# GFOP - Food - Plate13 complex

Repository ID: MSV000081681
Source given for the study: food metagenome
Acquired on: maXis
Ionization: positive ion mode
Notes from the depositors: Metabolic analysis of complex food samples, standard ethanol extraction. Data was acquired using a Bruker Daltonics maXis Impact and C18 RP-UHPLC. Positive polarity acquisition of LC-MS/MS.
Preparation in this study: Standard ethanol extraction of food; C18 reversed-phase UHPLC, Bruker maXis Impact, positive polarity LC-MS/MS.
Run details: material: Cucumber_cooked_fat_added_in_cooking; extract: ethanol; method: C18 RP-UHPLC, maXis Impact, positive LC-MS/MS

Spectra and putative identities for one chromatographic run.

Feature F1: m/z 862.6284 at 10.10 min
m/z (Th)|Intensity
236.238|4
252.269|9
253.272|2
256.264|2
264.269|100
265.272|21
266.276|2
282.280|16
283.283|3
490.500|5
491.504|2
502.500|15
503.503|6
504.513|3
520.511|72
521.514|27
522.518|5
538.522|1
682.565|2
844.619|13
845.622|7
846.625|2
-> [M+H]+ of Hex2Cer 18:1;O2/16:0, C46H87NO13; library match, given at the level the spectrum supports. Double-bond positions are not determined. Class: dihexosylceramide.
Peak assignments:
  252.269 C17H34N+
  256.264 C16H34NO+
  264.269 C18H34N+
  282.280 C18H36NO+
  490.500 C33H64NO+
  502.500 C34H64NO+
  504.513 C34H66NO+
  520.511 C34H66NO2+
  538.522 C34H68NO3+
  682.565 C40H76NO7+
  844.619 C46H86NO12+ (H2O lost)

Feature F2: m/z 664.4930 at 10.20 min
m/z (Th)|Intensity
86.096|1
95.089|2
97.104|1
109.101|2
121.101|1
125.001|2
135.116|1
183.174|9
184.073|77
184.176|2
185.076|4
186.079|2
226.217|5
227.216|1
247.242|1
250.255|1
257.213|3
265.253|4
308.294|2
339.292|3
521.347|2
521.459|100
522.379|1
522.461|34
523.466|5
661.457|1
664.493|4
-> [M+H]+ of PC 27:0, C35H70NO8P (rule-based lipid annotation). Sum composition; the individual chains are not resolved.
Peak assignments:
  183.174 C12H23O+
  184.073 C5H15NO4P+
  226.217 C14H28NO+
  265.253 C18H33O+
  521.459 C33H61O4+
  664.493 C35H71NO8P+ (precursor)

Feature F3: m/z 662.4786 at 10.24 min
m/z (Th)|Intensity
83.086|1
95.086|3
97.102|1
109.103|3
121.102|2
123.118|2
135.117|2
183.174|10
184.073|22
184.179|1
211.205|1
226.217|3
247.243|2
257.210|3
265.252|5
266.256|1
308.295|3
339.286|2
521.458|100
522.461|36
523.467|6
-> The ion is best explained as C35H69NO8P+.
Peak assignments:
  183.174 C12H23O+
  184.073 C5H15NO4P+
  265.252 C18H33O+
  521.458 C33H61O4+

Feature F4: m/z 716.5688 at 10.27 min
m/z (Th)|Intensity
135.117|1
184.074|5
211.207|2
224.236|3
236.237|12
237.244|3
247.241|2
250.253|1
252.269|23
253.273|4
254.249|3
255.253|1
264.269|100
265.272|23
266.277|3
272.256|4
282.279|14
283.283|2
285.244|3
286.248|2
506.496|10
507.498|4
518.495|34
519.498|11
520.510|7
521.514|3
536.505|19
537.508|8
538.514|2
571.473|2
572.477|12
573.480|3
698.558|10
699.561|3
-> Ion C40H78NO9+, likely [M+H]+ of C40H77NO9; structure open. Class: Sphingolipids. Estimated probability 0.99.
Peak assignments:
  184.074 C12H10NO+
  236.237 C16H30N+
  252.269 C17H34N+
  264.269 C18H34N+
  272.256 C16H34NO2+
  282.279 C18H36NO+
  506.496 C33H64NO2+
  518.495 C34H64NO2+
  520.510 C34H66NO2+
  536.505 C34H66NO3+
  698.558 C40H76NO8+ (H2O lost)

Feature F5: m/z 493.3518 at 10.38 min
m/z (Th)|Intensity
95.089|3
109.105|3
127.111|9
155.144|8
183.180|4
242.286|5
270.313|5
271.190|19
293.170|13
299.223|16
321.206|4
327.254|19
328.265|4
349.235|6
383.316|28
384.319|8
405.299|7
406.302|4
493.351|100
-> Ion C27H50NaO6+, likely [M+Na]+ of C27H50O6; structure open. Class: Glycerolipids. Estimated probability 0.98.
Peak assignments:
  127.111 C8H15O+
  155.144 C10H19O+
  293.170 C15H26NaO4+
  299.223 C17H31O4+
  321.206 C17H30NaO4+
  349.235 C19H34NaO4+
  493.351 C27H50NaO6+ (precursor)

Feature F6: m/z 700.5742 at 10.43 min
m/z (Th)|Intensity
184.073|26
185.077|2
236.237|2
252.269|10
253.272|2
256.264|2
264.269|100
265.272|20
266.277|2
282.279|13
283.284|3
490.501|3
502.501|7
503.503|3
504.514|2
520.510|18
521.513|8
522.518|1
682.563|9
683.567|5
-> Fragments are those of a hexosylceramide. Mass fits HexCer 18:1;O2/16:0, C40H77NO8, as [M+H]+. Double-bond positions are not determined.
Peak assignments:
  252.269 C17H34N+
  264.269 C18H34N+
  282.279 C18H36NO+
  502.501 C34H64NO+
  520.510 C34H66NO2+
  682.563 C40H76NO7+ (H2O lost)

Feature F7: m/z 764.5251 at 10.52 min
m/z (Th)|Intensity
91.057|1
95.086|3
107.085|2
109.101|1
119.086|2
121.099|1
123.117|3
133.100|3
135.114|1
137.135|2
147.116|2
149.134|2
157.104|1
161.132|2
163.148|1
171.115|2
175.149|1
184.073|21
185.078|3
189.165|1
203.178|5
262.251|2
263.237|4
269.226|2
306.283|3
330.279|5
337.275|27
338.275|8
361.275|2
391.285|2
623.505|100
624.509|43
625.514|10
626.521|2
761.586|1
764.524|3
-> Ion formula C43H75NO8P+; adduct and structure open. Class: Glycerophospholipids. Estimated probability 1.00.
Peak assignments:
  184.073 C5H15NO4P+
  203.178 C15H23+
  263.237 C18H31O+
  330.279 C22H36NO+
  337.275 C21H37O3+
  623.505 C41H67O4+
  764.524 C43H75NO8P+ (precursor)

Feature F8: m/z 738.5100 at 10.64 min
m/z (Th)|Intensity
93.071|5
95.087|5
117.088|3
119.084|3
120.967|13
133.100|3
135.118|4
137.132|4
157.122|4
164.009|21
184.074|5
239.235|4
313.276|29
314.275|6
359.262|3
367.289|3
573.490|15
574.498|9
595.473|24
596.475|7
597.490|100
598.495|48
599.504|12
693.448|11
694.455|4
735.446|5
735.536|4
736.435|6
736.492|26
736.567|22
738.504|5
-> Level 4: C41H73NO8P+.
Peak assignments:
  93.071 C7H9+
  95.087 C7H11+
  120.967 C2H2O4P+
  164.009 C4H7NO4P+
  239.235 C16H31O+
  313.276 C19H37O3+
  573.490 C37H65O4+
  597.490 C39H65O4+
  599.504 C39H67O4+
  693.448 C39H66O8P+ (C2H7N lost)
  738.504 C41H73NO8P+ (precursor)

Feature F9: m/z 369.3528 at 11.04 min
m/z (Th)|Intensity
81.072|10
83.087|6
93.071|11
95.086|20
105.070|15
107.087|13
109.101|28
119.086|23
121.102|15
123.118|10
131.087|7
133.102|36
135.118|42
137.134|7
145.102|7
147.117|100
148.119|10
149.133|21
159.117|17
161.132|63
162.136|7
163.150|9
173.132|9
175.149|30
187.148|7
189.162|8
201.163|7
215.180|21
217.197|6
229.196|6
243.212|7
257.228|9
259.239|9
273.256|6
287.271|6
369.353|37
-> Ion formula C27H45+; adduct and structure open. Class: Steroids and steroid derivatives. Estimated probability 1.00.
Peak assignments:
  81.072 C6H9+
  83.087 C6H11+
  93.071 C7H9+
  95.086 C7H11+
  105.070 C8H9+
  107.087 C8H11+
  109.101 C8H13+
  119.086 C9H11+
  121.102 C9H13+
  123.118 C9H15+
  131.087 C10H11+
  133.102 C10H13+
  135.118 C10H15+
  137.134 C10H17+
  145.102 C11H13+
  147.117 C11H15+
  149.133 C11H17+
  159.117 C12H15+
  161.132 C12H17+
  163.150 C12H19+
  173.132 C13H17+
  175.149 C13H19+
  187.148 C14H19+
  189.162 C14H21+
  201.163 C15H21+
  215.180 C16H23+
  217.197 C16H25+
  229.196 C17H25+
  243.212 C18H27+
  257.228 C19H29+
  259.239 C19H31+
  273.256 C20H33+ (C7H12 lost)
  287.271 C21H35+ (C6H10 lost)
  369.353 C27H45+ (precursor)

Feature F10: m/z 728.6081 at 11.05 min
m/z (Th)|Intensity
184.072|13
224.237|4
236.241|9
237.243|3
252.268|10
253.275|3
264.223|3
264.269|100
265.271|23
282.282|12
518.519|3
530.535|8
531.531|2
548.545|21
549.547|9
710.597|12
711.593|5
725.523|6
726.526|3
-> HexCer 18:1;O2/18:0, C42H81NO8, [M+H]+; hexosylceramide by its class-specific fragments.
Peak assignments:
  252.268 C17H34N+
  264.269 C18H34N+
  282.282 C18H36NO+
  530.535 C36H68NO+
  548.545 C36H70NO2+
  710.597 C42H80NO7+ (H2O lost)

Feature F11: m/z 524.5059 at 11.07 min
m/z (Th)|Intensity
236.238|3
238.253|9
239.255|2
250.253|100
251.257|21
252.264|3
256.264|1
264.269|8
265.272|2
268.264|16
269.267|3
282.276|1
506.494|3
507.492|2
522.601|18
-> Ion C33H66NO3+, likely [M+H]+ of C33H65NO3; structure open. Class: Sphingolipids. Estimated probability 1.00.
Peak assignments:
  238.253 C16H32N+
  250.253 C17H32N+
  264.269 C18H34N+
  268.264 C17H34NO+

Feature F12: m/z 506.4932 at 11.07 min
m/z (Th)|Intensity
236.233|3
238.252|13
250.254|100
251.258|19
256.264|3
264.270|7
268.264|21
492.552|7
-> Ion C33H64NO2+, likely [M+H-H2O]+ of C33H65NO3; structure open. Class: Sphingolipids. Estimated probability 0.99.
Peak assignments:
  238.252 C16H32N+
  250.254 C17H32N+
  264.270 C18H34N+
  268.264 C17H34NO+

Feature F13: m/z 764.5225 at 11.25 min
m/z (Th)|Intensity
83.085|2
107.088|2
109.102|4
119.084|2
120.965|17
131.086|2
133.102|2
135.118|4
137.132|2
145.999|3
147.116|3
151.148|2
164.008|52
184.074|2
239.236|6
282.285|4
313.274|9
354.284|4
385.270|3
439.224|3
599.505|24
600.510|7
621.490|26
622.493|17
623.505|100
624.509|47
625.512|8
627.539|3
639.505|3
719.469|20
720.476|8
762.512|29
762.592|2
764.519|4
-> [M+H]+ of PE 38:6, C43H74NO8P (rule-based lipid annotation).
Peak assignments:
  135.118 C10H15+
  239.236 C16H31O+
  313.274 C19H37O3+
  599.505 C39H67O4+
  622.493 C37H69NO4P+
  623.505 C41H67O4+
  719.469 C41H68O8P+ (C2H7N lost)
  764.519 C43H75NO8P+ (precursor)

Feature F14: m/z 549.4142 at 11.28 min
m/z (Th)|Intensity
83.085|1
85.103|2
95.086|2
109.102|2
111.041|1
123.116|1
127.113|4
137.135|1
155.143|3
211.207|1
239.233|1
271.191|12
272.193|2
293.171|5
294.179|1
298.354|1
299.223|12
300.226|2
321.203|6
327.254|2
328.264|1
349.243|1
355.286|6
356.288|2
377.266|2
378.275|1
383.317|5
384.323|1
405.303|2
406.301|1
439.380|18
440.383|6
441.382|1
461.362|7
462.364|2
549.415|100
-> Best ion formula, uncertain: C31H58NaO6+.
Peak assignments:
  85.103 C6H13+
  95.086 C7H11+
  109.102 C8H13+
  127.113 C8H15O+
  155.143 C10H19O+
  211.207 C14H27O+
  293.171 C15H26NaO4+
  299.223 C17H31O4+
  321.203 C17H30NaO4+
  377.266 C21H38NaO4+
  549.415 C31H58NaO6+ (precursor)

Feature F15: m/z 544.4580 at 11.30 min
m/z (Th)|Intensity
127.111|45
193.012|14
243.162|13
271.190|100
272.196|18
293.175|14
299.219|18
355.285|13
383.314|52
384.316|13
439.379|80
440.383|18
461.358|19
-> Ion C31H62NO6+, likely [M+NH4]+ of C31H58O6; structure open. Estimated probability 0.96.
Peak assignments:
  127.111 C8H15O+
  271.190 C15H27O4+
  293.175 C17H25O4+
  299.219 C17H31O4+
  355.285 C21H39O4+
  383.314 C23H43O4+
  439.379 C27H51O4+

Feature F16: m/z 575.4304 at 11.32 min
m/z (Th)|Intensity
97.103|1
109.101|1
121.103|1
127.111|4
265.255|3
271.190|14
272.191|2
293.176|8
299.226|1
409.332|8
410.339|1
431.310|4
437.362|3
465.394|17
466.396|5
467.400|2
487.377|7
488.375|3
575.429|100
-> Ion C33H60NaO6+, likely [M+Na]+ of C33H60O6; structure open. Class: Glycerolipids. Estimated probability 0.98.
Peak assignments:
  97.103 C7H13+
  109.101 C8H13+
  121.103 C9H13+
  127.111 C8H15O+
  265.255 C18H33O+
  431.310 C25H44NaO4+
  575.429 C33H60NaO6+ (precursor)

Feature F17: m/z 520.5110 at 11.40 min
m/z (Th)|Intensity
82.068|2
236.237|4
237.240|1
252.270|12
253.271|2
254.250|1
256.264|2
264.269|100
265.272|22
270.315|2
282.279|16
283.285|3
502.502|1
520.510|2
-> [M+H-H2O]+ of Cer 18:1;O2/16:0, C34H67NO3 (rule-based lipid annotation).
Peak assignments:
  252.270 C17H34N+
  264.269 C18H34N+
  282.279 C18H36NO+
  520.510 C34H66NO2+ (precursor)

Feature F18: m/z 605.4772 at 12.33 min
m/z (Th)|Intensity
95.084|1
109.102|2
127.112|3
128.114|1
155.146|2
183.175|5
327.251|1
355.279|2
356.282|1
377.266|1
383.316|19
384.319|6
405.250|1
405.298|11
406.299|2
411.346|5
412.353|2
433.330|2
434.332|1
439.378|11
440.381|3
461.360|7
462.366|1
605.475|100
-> Ion C35H66NaO6+, likely [M+Na]+ of C35H66O6; structure open. Class: Glycerolipids. Estimated probability 0.99.
Peak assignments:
  109.102 C8H13+
  127.112 C8H15O+
  183.175 C12H23O+
  355.279 C19H40NaO4+
  377.266 C21H38NaO4+
  405.298 C23H42NaO4+
  433.330 C25H46NaO4+
  461.360 C27H50NaO4+
  605.475 C35H66NaO6+ (precursor)

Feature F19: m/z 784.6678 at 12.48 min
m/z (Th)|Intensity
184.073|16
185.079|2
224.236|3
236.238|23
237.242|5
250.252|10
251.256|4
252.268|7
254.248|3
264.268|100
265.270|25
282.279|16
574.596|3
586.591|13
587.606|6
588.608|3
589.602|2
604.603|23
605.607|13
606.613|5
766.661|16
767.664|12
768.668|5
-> Lipid: HexCer 18:1;O2/22:0 (C46H89NO8, [M+H]+). Double-bond positions are not determined.
Peak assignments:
  236.238 C16H30N+
  250.252 C17H32N+
  252.268 C17H34N+
  264.268 C18H34N+
  282.279 C18H36NO+
  586.591 C40H76NO+
  587.606 C41H79O+
  604.603 C40H78NO2+
  605.607 C44H77+
  766.661 C46H88NO7+ (H2O lost)

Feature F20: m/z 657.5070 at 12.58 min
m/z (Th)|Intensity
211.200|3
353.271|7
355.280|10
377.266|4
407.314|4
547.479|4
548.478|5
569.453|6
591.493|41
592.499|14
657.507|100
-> Ion C39H70NaO6+, likely [M+Na]+ of C39H70O6; structure open. Class: Glycerolipids. Estimated probability 0.94.
Peak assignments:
  353.271 C21H37O4+
  547.479 C37H64NaO+
  657.507 C39H70NaO6+ (precursor)
